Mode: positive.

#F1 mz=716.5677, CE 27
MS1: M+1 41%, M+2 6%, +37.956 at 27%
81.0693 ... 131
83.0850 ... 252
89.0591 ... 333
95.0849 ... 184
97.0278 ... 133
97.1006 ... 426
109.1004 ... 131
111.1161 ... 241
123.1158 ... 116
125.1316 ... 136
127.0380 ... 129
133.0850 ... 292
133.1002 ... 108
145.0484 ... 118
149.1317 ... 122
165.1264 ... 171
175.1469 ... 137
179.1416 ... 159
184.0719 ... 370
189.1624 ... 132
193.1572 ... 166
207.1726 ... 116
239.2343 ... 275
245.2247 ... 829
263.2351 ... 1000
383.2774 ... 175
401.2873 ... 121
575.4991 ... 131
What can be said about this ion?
Peaks explained: 263.2351 C18H31O+, 245.2247 C18H29+, 97.1006 C7H13+, 83.0850 C6H11+. Formula only (level 4): C40H77NO9, [M+H]+. Eluted at 544 s.

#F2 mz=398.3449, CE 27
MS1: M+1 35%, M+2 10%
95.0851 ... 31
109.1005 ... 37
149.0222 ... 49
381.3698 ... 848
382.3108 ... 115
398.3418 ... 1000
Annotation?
No confident match or formula. Eluted at 547 s.

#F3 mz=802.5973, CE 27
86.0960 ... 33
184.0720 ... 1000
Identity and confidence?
Lipid PC 36:2;O (C44H84NO9P, [M+H]+); chains and positions are not fixed. Eluted at 548 s.

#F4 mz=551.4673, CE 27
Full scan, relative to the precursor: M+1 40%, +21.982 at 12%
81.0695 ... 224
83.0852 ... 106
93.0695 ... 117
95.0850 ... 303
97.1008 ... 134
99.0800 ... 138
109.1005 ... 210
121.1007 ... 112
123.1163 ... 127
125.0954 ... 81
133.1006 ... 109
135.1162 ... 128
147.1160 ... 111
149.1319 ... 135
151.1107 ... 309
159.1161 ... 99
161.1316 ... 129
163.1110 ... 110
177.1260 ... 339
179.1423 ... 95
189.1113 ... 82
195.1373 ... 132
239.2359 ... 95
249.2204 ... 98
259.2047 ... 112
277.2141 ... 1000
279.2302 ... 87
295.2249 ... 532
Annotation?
Fragments: 295.2249 C18H31O3+, 277.2141 C18H29O2+, 177.1260 C12H17O+. Tentative composition C34H63O5+. Eluted at 548 s.

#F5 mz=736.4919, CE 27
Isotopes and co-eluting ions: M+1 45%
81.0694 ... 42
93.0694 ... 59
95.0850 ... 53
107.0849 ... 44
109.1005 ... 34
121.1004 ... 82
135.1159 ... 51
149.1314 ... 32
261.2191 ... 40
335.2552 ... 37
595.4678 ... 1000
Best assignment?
Peaks explained: 135.1159 C10H15+, 121.1004 C9H13+, 107.0849 C8H11+, 95.0850 C7H11+, 93.0694 C7H9+, 81.0694 C6H9+. Fragments are those of a phosphatidylethanolamine. Mass fits PE 36:6, C41H70NO8P, as [M+H]+. Eluted at 550 s.

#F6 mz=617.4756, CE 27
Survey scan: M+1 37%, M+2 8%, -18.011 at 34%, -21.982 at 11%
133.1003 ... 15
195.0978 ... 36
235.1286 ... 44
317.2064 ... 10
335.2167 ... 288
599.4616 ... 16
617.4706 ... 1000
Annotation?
Fragments: 335.2167 C18H32NaO4+, 235.1286 C12H20NaO3+, 195.0978 C9H16NaO3+. C36H66NaO6+; most likely C36H66O6 as [M+Na]+. No structure assigned. Eluted at 554 s.

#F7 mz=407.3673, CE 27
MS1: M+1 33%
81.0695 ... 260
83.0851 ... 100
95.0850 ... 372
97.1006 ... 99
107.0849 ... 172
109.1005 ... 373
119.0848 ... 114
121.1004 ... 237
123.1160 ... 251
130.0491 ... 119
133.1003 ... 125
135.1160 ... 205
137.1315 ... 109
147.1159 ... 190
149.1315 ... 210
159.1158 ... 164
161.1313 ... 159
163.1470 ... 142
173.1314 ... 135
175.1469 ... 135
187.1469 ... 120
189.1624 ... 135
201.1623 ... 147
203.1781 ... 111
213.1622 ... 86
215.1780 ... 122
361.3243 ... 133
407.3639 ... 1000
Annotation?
Fragments: 109.1005 C8H13+, 95.0850 C7H11+. The ion is C30H47+. Eluted at 554 s.

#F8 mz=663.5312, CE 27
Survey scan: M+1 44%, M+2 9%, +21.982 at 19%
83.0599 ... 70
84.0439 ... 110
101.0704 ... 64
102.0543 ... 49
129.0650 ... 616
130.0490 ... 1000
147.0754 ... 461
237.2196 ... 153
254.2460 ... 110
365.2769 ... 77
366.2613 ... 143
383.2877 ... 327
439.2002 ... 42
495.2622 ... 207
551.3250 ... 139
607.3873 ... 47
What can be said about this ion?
Assigned ions: 147.0754 C5H11N2O3+, 130.0490 C5H8NO3+, 129.0650 C5H9N2O2+. C39H71N2O6+; most likely C39H70N2O6 as [M+H]+. No structure assigned. Eluted at 554 s.
Chance of each structure for C39H70N2O6 [M+H]+: CCCCCC=CCC=CCCCCCCCC(=O)OC(CCCCCCCC)CCCCCCC(=O)NC(CCC(N)=O)C(=O)O (in silico) (0.21) | something else (0.79)

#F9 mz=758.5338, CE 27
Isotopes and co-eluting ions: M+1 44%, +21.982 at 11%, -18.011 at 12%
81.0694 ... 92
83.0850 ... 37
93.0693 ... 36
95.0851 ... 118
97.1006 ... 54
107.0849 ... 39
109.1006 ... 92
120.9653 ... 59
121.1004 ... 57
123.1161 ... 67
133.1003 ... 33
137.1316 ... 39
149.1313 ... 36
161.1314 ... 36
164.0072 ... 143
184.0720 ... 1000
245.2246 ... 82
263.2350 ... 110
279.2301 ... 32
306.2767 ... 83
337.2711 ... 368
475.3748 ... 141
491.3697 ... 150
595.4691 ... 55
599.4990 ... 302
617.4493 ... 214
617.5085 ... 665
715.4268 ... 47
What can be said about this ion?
Assigned ions: 617.5085 C39H69O5+, 184.0720 C5H15NO4P+. The ion is C41H77NO9P+. Eluted at 555 s.

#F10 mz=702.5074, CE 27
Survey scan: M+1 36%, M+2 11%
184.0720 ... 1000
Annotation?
PC 30:2, C38H72NO8P, [M+H]+; phosphatidylcholine by its class-specific fragments. Sum composition; the individual chains are not resolved. Eluted at 555 s.

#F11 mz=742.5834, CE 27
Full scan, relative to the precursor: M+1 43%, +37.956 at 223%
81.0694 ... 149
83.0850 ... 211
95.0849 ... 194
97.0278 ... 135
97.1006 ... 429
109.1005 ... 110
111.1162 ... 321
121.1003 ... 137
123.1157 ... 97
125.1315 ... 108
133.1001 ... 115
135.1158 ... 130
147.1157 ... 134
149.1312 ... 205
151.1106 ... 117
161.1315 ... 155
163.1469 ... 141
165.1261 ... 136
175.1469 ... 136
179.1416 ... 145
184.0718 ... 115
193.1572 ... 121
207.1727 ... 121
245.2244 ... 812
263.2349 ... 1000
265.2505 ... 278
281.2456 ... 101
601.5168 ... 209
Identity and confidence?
Main product ions: 263.2349 C18H31O+, 245.2244 C18H29+, 111.1162 C8H15+, 97.1006 C7H13+. Tentative composition C42H80NO9+. Eluted at 555 s.

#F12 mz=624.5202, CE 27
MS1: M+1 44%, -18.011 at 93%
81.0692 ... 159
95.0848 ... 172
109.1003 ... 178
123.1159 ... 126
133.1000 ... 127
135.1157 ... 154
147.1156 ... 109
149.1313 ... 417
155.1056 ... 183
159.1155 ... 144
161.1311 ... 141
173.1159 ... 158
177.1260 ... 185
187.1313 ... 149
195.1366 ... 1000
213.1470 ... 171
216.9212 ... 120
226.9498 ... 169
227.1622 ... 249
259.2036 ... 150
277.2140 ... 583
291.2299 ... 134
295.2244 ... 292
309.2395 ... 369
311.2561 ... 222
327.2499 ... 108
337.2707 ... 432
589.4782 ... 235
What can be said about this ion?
Peaks explained: 337.2707 C21H37O3+, 277.2140 C18H29O2+, 195.1366 C12H19O2+. C37H70NO6+; most likely C37H66O6 as [M+NH4]+. No structure assigned. Eluted at 558 s.

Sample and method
Organism: Helicoverpa armigera
Acquired on: Thermo Fusion Tribrid Orbitrap
Study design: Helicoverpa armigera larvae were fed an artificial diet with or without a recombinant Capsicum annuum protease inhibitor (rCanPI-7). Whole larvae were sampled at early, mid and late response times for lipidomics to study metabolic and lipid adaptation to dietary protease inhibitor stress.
Sample: medium: artificial diet; material: whole larvae; method: positive mode; treatment: artificial diet with rCanPI-7 protease inhibitor; time: late response (48 h)
Data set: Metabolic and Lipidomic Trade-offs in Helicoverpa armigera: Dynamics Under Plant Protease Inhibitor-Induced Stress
